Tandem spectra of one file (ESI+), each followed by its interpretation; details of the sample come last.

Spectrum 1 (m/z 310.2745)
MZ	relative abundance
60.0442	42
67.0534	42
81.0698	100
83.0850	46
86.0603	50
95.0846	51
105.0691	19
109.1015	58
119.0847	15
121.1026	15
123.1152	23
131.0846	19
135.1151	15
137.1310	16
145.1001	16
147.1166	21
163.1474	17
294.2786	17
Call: Composition C19H36NO2+; not identified further. It comes off at 0.9 min.
Peak formulas, by exact mass: m/z 67.0534 C5H7+ | m/z 81.0698 C6H9+ | m/z 83.0850 C6H11+ | m/z 95.0846 C7H11+ | m/z 105.0691 C8H9+ | m/z 109.1015 C8H13+ | m/z 119.0847 C9H11+ | m/z 131.0846 C10H11+ | m/z 147.1166 C11H15+ | m/z 163.1474 C12H19+

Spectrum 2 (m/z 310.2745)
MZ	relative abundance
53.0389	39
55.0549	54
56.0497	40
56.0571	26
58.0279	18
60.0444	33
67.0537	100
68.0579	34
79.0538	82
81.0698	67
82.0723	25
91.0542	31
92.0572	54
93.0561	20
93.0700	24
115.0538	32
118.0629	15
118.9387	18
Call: Composition C19H36NO2+; not identified further. It comes off at 0.9 min.
Peak formulas, by exact mass: m/z 53.0389 C4H5+ | m/z 55.0549 C4H7+ | m/z 67.0537 C5H7+ | m/z 79.0538 C6H7+ | m/z 81.0698 C6H9+ | m/z 91.0542 C7H7+ | m/z 93.0700 C7H9+ | m/z 115.0538 C9H7+

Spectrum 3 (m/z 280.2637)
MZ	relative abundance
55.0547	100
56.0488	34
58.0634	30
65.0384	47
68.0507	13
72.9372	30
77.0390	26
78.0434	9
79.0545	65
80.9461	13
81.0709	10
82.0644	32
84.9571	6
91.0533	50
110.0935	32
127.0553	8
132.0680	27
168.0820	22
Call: Composition C18H34NO+; not identified further. It comes off at 0.9 min.
Peak formulas, by exact mass: m/z 55.0547 C4H7+ | m/z 56.0488 C3H6N+ | m/z 65.0384 C5H5+ | m/z 77.0390 C6H5+ | m/z 79.0545 C6H7+ | m/z 82.0644 C5H8N+ | m/z 91.0533 C7H7+

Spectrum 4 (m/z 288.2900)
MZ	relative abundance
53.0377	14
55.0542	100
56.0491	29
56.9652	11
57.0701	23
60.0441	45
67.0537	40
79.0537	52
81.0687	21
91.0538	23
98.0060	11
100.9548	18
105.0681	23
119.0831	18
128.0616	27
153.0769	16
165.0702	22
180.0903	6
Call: Composition C17H38NO2+; not identified further. It comes off at 0.9 min.
Peak formulas, by exact mass: m/z 53.0377 C4H5+ | m/z 55.0542 C4H7+ | m/z 56.0491 C3H6N+ | m/z 57.0701 C4H9+ | m/z 60.0441 C2H6NO+ | m/z 67.0537 C5H7+ | m/z 79.0537 C6H7+

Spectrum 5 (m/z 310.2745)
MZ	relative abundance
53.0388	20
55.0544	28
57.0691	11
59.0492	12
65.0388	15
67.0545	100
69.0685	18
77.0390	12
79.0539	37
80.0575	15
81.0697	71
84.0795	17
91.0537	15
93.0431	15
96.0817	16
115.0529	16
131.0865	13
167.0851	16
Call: Composition C19H36NO2+; not identified further. It comes off at 1.0 min.
Peak formulas, by exact mass: m/z 53.0388 C4H5+ | m/z 55.0544 C4H7+ | m/z 57.0691 C4H9+ | m/z 59.0492 C3H7O+ | m/z 65.0388 C5H5+ | m/z 67.0545 C5H7+ | m/z 77.0390 C6H5+ | m/z 79.0539 C6H7+ | m/z 81.0697 C6H9+ | m/z 91.0537 C7H7+

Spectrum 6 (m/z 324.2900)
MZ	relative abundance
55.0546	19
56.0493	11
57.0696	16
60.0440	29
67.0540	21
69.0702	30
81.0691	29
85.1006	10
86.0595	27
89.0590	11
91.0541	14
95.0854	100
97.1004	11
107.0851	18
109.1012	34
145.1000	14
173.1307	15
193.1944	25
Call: Composition C20H38NO2+; not identified further. It comes off at 1.0 min.
Peak formulas, by exact mass: m/z 55.0546 C4H7+ | m/z 56.0493 C3H6N+ | m/z 57.0696 C4H9+ | m/z 60.0440 C2H6NO+ | m/z 67.0540 C5H7+ | m/z 69.0702 C5H9+ | m/z 81.0691 C6H9+ | m/z 85.1006 C6H13+ | m/z 86.0595 C4H8NO+ | m/z 91.0541 C7H7+ | m/z 95.0854 C7H11+ | m/z 97.1004 C7H13+ | m/z 107.0851 C8H11+ | m/z 109.1012 C8H13+ | m/z 193.1944 C14H25+

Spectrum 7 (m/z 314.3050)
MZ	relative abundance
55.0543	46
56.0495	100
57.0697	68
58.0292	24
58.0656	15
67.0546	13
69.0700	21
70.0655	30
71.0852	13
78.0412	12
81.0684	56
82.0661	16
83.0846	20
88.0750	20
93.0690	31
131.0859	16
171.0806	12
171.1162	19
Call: Composition C19H40NO2+; not identified further. It comes off at 1.5 min.
Peak formulas, by exact mass: m/z 55.0543 C4H7+ | m/z 57.0697 C4H9+ | m/z 67.0546 C5H7+ | m/z 69.0700 C5H9+ | m/z 71.0852 C5H11+ | m/z 83.0846 C6H11+ | m/z 93.0690 C7H9+

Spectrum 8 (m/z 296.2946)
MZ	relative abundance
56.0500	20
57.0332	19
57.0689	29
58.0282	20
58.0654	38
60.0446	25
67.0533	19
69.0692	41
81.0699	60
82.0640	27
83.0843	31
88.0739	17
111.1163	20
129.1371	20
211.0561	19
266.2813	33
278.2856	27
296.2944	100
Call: Composition C19H38NO+; not identified further. It comes off at 1.5 min.
Peak formulas, by exact mass: m/z 56.0500 C3H6N+ | m/z 57.0332 C3H5O+ | m/z 57.0689 C4H9+ | m/z 58.0282 C2H4NO+ | m/z 58.0654 C3H8N+ | m/z 60.0446 C2H6NO+ | m/z 67.0533 C5H7+ | m/z 69.0692 C5H9+ | m/z 81.0699 C6H9+ | m/z 111.1163 C8H15+ | m/z 278.2856 C19H36N+ (loss of H2O) | m/z 296.2944 C19H38NO+ (precursor)

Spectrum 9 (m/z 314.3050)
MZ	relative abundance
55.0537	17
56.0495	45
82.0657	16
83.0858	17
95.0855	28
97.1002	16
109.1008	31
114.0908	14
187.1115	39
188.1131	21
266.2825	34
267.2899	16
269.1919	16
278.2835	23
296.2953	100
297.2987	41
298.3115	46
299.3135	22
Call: C19H40NO2+; most likely C19H39NO2 as [M+H]+. No structure assigned. It comes off at 1.5 min.
Peak formulas, by exact mass: m/z 55.0537 C4H7+ | m/z 56.0495 C3H6N+ | m/z 82.0657 C5H8N+ | m/z 83.0858 C6H11+ | m/z 95.0855 C7H11+ | m/z 97.1002 C7H13+ | m/z 109.1008 C8H13+ | m/z 114.0908 C6H12NO+ | m/z 278.2835 C19H36N+ (loss of 2 H2O) | m/z 296.2953 C19H38NO+ (loss of H2O)

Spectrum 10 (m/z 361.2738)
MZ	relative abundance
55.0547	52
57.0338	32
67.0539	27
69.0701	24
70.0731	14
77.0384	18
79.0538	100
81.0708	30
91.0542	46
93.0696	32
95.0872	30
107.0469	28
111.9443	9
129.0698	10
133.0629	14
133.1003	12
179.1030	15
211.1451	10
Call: Composition C23H37O3+; not identified further. It comes off at 1.6 min.
Ranked candidates for C23H36O3 [M+H]+: 0.24 Drostanolone propionate, CCC(=O)OC1CCC2C3CCC4CC(=O)C(C)CC4(C)C3CCC12C | 0.76 other
Peak formulas, by exact mass: m/z 55.0547 C4H7+ | m/z 57.0338 C3H5O+ | m/z 67.0539 C5H7+ | m/z 69.0701 C5H9+ | m/z 77.0384 C6H5+ | m/z 79.0538 C6H7+ | m/z 81.0708 C6H9+ | m/z 91.0542 C7H7+ | m/z 93.0696 C7H9+ | m/z 129.0698 C10H9+ | m/z 133.1003 C10H13+

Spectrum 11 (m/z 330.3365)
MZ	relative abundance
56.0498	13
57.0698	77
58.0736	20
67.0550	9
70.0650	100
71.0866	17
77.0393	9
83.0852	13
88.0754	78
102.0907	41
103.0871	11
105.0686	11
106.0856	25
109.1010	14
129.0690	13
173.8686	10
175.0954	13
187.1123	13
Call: Composition C20H44NO2+; not identified further. It comes off at 1.8 min.
Peak formulas, by exact mass: m/z 57.0698 C4H9+ | m/z 67.0550 C5H7+ | m/z 83.0852 C6H11+ | m/z 109.1010 C8H13+

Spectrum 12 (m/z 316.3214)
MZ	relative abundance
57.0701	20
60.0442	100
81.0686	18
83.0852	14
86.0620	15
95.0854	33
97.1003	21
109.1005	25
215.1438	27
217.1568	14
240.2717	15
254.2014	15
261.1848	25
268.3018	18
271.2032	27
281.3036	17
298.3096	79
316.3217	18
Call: Composition C19H42NO2+; not identified further. It comes off at 1.8 min.
Peak formulas, by exact mass: m/z 57.0701 C4H9+ | m/z 60.0442 C2H6NO+ | m/z 83.0852 C6H11+ | m/z 95.0854 C7H11+ | m/z 97.1003 C7H13+ | m/z 109.1005 C8H13+ | m/z 298.3096 C19H40NO+ (loss of H2O) | m/z 316.3217 C19H42NO2+ (precursor)

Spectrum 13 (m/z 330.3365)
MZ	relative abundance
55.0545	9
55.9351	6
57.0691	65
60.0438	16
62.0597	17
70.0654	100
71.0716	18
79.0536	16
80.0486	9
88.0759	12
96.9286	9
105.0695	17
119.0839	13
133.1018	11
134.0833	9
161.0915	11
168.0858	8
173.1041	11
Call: Composition C20H44NO2+; not identified further. Likely class: Fatty Acyls. It comes off at 1.9 min.
Peak formulas, by exact mass: m/z 55.0545 C4H7+ | m/z 57.0691 C4H9+ | m/z 79.0536 C6H7+

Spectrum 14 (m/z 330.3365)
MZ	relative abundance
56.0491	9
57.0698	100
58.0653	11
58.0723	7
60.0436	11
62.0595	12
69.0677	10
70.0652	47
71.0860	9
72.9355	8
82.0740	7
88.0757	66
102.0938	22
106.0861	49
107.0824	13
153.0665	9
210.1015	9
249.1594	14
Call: Composition C20H44NO2+; not identified further. It comes off at 1.9 min.
Peak formulas, by exact mass: m/z 57.0698 C4H9+ | m/z 71.0860 C5H11+

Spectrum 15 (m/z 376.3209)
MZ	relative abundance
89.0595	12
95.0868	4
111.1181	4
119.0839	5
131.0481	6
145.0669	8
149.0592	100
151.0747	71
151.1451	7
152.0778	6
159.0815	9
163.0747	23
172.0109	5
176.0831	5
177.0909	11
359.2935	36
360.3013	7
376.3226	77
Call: Composition C24H42NO2+; not identified further. Likely class: Carboxylic acids and derivatives. It comes off at 1.9 min.
Peak formulas, by exact mass: m/z 131.0481 C9H7O+ | m/z 149.0592 C9H9O2+ | m/z 151.0747 C9H11O2+ | m/z 163.0747 C10H11O2+ | m/z 177.0909 C11H13O2+ | m/z 359.2935 C24H39O2+ (loss of NH3) | m/z 376.3226 C24H42NO2+ (precursor)

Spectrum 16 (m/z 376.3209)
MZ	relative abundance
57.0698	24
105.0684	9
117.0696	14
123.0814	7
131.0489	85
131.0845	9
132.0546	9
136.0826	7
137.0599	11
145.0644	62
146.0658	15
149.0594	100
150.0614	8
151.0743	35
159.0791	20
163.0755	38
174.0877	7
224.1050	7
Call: Composition C24H42NO2+; not identified further. It comes off at 1.9 min.
Peak formulas, by exact mass: m/z 57.0698 C4H9+ | m/z 117.0696 C9H9+ | m/z 123.0814 C8H11O+ | m/z 131.0489 C9H7O+ | m/z 131.0845 C10H11+ | m/z 137.0599 C8H9O2+ | m/z 145.0644 C10H9O+ | m/z 149.0594 C9H9O2+ | m/z 151.0743 C9H11O2+ | m/z 163.0755 C10H11O2+

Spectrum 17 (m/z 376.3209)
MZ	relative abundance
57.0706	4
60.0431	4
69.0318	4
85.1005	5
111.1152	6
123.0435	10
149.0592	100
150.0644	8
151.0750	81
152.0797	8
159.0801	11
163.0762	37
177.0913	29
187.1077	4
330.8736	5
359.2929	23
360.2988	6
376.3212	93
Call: Composition C24H42NO2+; not identified further. Likely class: Carboxylic acids and derivatives. It comes off at 1.9 min.
Peak formulas, by exact mass: m/z 57.0706 C4H9+ | m/z 85.1005 C6H13+ | m/z 123.0435 C7H7O2+ | m/z 149.0592 C9H9O2+ | m/z 151.0750 C9H11O2+ | m/z 159.0801 C11H11O+ | m/z 163.0762 C10H11O2+ | m/z 177.0913 C11H13O2+ | m/z 359.2929 C24H39O2+ (loss of NH3) | m/z 376.3212 C24H42NO2+ (precursor)

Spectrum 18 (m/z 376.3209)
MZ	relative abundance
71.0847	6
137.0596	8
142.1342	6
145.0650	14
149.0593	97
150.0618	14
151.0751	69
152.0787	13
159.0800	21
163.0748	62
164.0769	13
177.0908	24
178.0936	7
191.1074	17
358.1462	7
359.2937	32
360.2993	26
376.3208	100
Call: Composition C24H42NO2+; not identified further. Likely class: Carboxylic acids and derivatives. It comes off at 1.9 min.
Peak formulas, by exact mass: m/z 71.0847 C5H11+ | m/z 137.0596 C8H9O2+ | m/z 145.0650 C10H9O+ | m/z 149.0593 C9H9O2+ | m/z 151.0751 C9H11O2+ | m/z 159.0800 C11H11O+ | m/z 163.0748 C10H11O2+ | m/z 177.0908 C11H13O2+ | m/z 191.1074 C12H15O2+ | m/z 359.2937 C24H39O2+ (loss of NH3) | m/z 376.3208 C24H42NO2+ (precursor)

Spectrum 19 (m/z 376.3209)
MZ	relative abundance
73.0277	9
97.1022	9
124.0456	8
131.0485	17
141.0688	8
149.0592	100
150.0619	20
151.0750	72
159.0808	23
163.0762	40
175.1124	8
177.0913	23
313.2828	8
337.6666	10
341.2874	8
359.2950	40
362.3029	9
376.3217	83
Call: Composition C24H42NO2+; not identified further. Likely class: Carboxylic acids and derivatives. It comes off at 2.0 min.
Peak formulas, by exact mass: m/z 73.0277 C3H5O2+ | m/z 131.0485 C9H7O+ | m/z 149.0592 C9H9O2+ | m/z 151.0750 C9H11O2+ | m/z 159.0808 C11H11O+ | m/z 163.0762 C10H11O2+ | m/z 175.1124 C12H15O+ | m/z 177.0913 C11H13O2+ | m/z 359.2950 C24H39O2+ (loss of NH3) | m/z 376.3217 C24H42NO2+ (precursor)

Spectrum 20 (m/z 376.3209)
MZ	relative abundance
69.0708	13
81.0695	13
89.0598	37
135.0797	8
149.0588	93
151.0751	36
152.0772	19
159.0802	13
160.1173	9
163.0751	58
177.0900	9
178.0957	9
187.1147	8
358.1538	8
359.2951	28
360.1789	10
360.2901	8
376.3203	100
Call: Composition C24H42NO2+; not identified further. It comes off at 2.0 min.
Peak formulas, by exact mass: m/z 69.0708 C5H9+ | m/z 81.0695 C6H9+ | m/z 135.0797 C9H11O+ | m/z 149.0588 C9H9O2+ | m/z 151.0751 C9H11O2+ | m/z 159.0802 C11H11O+ | m/z 163.0751 C10H11O2+ | m/z 177.0900 C11H13O2+ | m/z 359.2951 C24H39O2+ (loss of NH3) | m/z 360.2901 C23H38NO2+ (loss of CH4) | m/z 376.3203 C24H42NO2+ (precursor)

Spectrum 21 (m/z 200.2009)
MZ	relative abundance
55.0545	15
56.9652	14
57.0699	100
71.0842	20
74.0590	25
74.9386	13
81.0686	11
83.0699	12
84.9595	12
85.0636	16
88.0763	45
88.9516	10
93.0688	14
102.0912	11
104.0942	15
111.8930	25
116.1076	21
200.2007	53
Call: C12H26NO+; most likely C12H25NO as [M+H]+. No structure assigned. It comes off at 2.0 min.
Ranked candidates for C12H25NO [M+H]+: 0.46 Dodecanamide, CCCCCCCCCCCC(N)=O | 0.54 other
Peak formulas, by exact mass: m/z 55.0545 C4H7+ | m/z 57.0699 C4H9+ | m/z 74.0590 C3H8NO+ | m/z 88.0763 C4H10NO+ | m/z 102.0912 C5H12NO+ (loss of C7H14) | m/z 116.1076 C6H14NO+ (loss of C6H12) | m/z 200.2007 C12H26NO+ (precursor)

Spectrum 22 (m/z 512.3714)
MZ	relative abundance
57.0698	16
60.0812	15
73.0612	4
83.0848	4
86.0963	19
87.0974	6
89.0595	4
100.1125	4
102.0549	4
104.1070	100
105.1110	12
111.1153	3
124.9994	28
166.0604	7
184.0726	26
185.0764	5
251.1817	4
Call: Composition C25H55NO7P+; not identified further. Likely class: Glycerophospholipids. It comes off at 2.1 min.
Peak formulas, by exact mass: m/z 57.0698 C4H9+ | m/z 60.0812 C3H10N+ | m/z 83.0848 C6H11+ | m/z 86.0963 C5H12N+ | m/z 102.0549 C4H8NO2+ | m/z 104.1070 C5H14NO+ | m/z 124.9994 C2H6O4P+

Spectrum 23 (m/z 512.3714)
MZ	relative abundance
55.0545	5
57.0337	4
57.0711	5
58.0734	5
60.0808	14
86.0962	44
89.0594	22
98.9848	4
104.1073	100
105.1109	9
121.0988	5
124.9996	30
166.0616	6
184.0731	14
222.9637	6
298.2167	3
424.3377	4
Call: C25H55NO7P+; most likely C25H54NO7P as [M+H]+. No structure assigned. Likely class: Glycerophospholipids. It comes off at 2.1 min.
Ranked candidates for C25H54NO7P [M+H]+: 0.30 1-O-(2-methoxyhexadecyl)-glycerol-3-phosphocholine, CCCCCCCCCCCCCCC(COCC(O)COP(=O)([O-])OCC[N+](C)(C)C)OC | 0.70 other
Peak formulas, by exact mass: m/z 55.0545 C4H7+ | m/z 60.0808 C3H10N+ | m/z 86.0962 C5H12N+ | m/z 98.9848 H4O4P+ | m/z 104.1073 C5H14NO+ | m/z 124.9996 C2H6O4P+

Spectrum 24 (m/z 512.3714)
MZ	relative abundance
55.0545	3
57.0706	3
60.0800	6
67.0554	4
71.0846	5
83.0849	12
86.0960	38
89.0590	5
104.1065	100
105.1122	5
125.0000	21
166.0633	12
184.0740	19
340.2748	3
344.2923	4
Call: C25H55NO7P+; most likely C25H54NO7P as [M+H]+. No structure assigned. Likely class: Glycerophospholipids. It comes off at 2.1 min.
Ranked candidates for C25H54NO7P [M+H]+: 0.30 1-O-(2-methoxyhexadecyl)-glycerol-3-phosphocholine, CCCCCCCCCCCCCCC(COCC(O)COP(=O)([O-])OCC[N+](C)(C)C)OC | 0.70 other
Peak formulas, by exact mass: m/z 60.0800 C3H10N+ | m/z 71.0846 C5H11+ | m/z 83.0849 C6H11+ | m/z 86.0960 C5H12N+ | m/z 104.1065 C5H14NO+ | m/z 125.0000 C2H6O4P+ | m/z 166.0633 C5H13NO3P+

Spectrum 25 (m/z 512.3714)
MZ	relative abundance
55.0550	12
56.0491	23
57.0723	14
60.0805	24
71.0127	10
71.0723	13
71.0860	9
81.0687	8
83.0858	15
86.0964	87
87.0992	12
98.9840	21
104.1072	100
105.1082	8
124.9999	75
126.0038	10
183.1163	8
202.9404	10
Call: Composition C25H55NO7P+; not identified further. Likely class: Glycerophospholipids. It comes off at 2.1 min.
Peak formulas, by exact mass: m/z 55.0550 C4H7+ | m/z 56.0491 C3H6N+ | m/z 60.0805 C3H10N+ | m/z 71.0127 C3H3O2+ | m/z 71.0860 C5H11+ | m/z 83.0858 C6H11+ | m/z 86.0964 C5H12N+ | m/z 98.9840 H4O4P+ | m/z 104.1072 C5H14NO+ | m/z 124.9999 C2H6O4P+ | m/z 183.1163 C14H15+

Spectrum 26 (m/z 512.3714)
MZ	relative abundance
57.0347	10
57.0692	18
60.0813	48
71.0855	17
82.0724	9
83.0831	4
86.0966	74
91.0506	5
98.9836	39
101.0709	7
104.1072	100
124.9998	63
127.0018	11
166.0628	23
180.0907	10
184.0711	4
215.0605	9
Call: Composition C25H55NO7P+; not identified further. Likely class: Glycerophospholipids. It comes off at 2.2 min.
Peak formulas, by exact mass: m/z 57.0692 C4H9+ | m/z 60.0813 C3H10N+ | m/z 71.0855 C5H11+ | m/z 86.0966 C5H12N+ | m/z 98.9836 H4O4P+ | m/z 104.1072 C5H14NO+ | m/z 124.9998 C2H6O4P+ | m/z 166.0628 C5H13NO3P+

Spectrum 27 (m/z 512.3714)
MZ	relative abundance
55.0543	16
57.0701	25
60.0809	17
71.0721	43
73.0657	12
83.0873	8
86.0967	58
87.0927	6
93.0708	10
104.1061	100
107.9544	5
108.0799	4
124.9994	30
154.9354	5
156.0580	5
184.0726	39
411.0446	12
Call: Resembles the [M]+ spectrum of LPC 16:0 (m/z 496.3398); the precursor differs by +CH4. That gives C25H55NO7P+. The link is tentative. It comes off at 2.2 min.
Peak formulas, by exact mass: m/z 57.0701 C4H9+ | m/z 60.0809 C3H10N+ | m/z 73.0657 C4H9O+ | m/z 86.0967 C5H12N+ | m/z 104.1061 C5H14NO+ | m/z 124.9994 C2H6O4P+

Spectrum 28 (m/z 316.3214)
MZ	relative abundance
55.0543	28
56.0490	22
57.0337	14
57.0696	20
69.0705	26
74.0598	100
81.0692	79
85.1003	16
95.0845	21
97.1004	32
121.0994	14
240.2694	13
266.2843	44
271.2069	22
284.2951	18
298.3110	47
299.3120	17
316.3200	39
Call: C19H42NO2+; most likely C19H41NO2 as [M+H]+. No structure assigned. It comes off at 2.2 min.
Ranked candidates for C19H41NO2 [M+H]+: 0.05 1-O-hexadecyl-2-amino-glycerol, CCCCCCCCCCCCCCCCOCC(N)CO | 0.05 2-amino-1-methoxyoctadecan-3-ol, CCCCCCCCCCCCCCCC(O)C(N)COC | 0.90 other
Peak formulas, by exact mass: m/z 55.0543 C4H7+ | m/z 56.0490 C3H6N+ | m/z 57.0337 C3H5O+ | m/z 57.0696 C4H9+ | m/z 69.0705 C5H9+ | m/z 74.0598 C3H8NO+ | m/z 81.0692 C6H9+ | m/z 85.1003 C6H13+ | m/z 97.1004 C7H13+ | m/z 240.2694 C16H34N+ (loss of C3H8O2) | m/z 266.2843 C18H36N+ (loss of CH6O2) | m/z 284.2951 C18H38NO+ (loss of CH4O) | m/z 298.3110 C19H40NO+ (loss of H2O) | m/z 316.3200 C19H42NO2+ (precursor)

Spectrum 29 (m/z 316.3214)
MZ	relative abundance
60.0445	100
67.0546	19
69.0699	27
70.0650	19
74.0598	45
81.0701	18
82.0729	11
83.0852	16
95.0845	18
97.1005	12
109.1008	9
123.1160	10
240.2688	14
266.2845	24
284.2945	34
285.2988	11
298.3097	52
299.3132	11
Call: C19H42NO2+; most likely C19H41NO2 as [M+H]+. No structure assigned. It comes off at 2.3 min.
Peak formulas, by exact mass: m/z 60.0445 C2H6NO+ | m/z 67.0546 C5H7+ | m/z 69.0699 C5H9+ | m/z 70.0650 C4H8N+ | m/z 74.0598 C3H8NO+ | m/z 81.0701 C6H9+ | m/z 83.0852 C6H11+ | m/z 95.0845 C7H11+ | m/z 97.1005 C7H13+ | m/z 109.1008 C8H13+ | m/z 123.1160 C9H15+ | m/z 240.2688 C16H34N+ (loss of C3H8O2) | m/z 266.2845 C18H36N+ (loss of CH6O2) | m/z 284.2945 C18H38NO+ (loss of CH4O) | m/z 298.3097 C19H40NO+ (loss of H2O)

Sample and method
Organism: Tunicata
Acquired on: 6545 Q-TOF LC/MS
Preparation in this study: Tunicate extracts, some SPE fractions, analysed on an Agilent 6545 Q-TOF LC/MS.
Method: Agilent 6545 Q-TOF LC/MS
Material: tunicate
Title: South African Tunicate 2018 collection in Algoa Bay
